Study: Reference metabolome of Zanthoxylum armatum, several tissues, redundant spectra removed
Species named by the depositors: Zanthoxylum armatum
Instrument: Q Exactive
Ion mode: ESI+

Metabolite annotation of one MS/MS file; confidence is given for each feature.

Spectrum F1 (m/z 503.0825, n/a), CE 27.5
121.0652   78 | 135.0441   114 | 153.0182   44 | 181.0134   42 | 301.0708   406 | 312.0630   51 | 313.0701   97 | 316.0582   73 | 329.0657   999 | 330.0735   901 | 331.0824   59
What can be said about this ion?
Best ion formula, uncertain: C23H19O13+. Estimated probability 0.81.
Assigned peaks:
121.0652: C8H9O+
135.0441: C8H7O2+
153.0182: C7H5O4+
181.0134: C8H5O5+
301.0708: C16H13O6+
329.0657: C17H13O7+
330.0735: C17H14O7+•
331.0824: C17H15O7+

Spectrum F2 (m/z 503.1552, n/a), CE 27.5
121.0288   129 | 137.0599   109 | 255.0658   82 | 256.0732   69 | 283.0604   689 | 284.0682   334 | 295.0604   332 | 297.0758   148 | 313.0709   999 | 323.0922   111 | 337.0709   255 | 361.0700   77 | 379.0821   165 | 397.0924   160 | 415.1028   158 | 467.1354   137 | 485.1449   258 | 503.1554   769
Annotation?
Ion formula C25H27O11+; adduct and structure open. Estimated probability 1.00.
Assigned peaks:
121.0288: C7H5O2+
137.0599: C8H9O2+
255.0658: C15H11O4+
283.0604: C16H11O5+
284.0682: C16H12O5+•
295.0604: C17H11O5+
297.0758: C17H13O5+
313.0709: C17H13O6+
323.0922: C19H15O5+
337.0709: C19H13O6+
397.0924: C21H17O8+
415.1028: C21H19O9+ (loss of C4H8O2)
467.1354: C25H23O9+ (loss of 2 H2O)
485.1449: C25H25O10+ (loss of H2O)
503.1554: precursor

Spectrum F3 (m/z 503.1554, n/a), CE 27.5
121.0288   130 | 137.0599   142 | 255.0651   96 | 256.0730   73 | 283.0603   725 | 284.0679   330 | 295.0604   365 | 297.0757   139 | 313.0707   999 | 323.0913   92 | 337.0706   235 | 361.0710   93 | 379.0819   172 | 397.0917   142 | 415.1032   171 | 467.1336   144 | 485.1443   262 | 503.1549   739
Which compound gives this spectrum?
Level 3: related to the [M+H-H2O]+ ion of Eriodictyol-7-O-glucoside, O=C1CC(c2ccc(O)c(O)c2)Oc2cc(OC3OC(CO)C(O)C(O)C3O)cc(O)c21, with +C4H6O (+70.0419 Da). (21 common, 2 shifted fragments) Ion formula C25H27O11+. Treat the relationship as a lead only.
Assigned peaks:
121.0288: C7H5O2+
255.0651: C15H11O4+
283.0603: C16H11O5+
284.0679: C16H12O5+•
295.0604: C17H11O5+
297.0757: C17H13O5+
313.0707: C17H13O6+
323.0913: C19H15O5+
337.0706: C19H13O6+
397.0917: C21H17O8+
415.1032: C21H19O9+ (loss of C4H8O2)
467.1336: C25H23O9+ (loss of 2 H2O)
485.1443: C25H25O10+ (loss of H2O)
503.1549: precursor
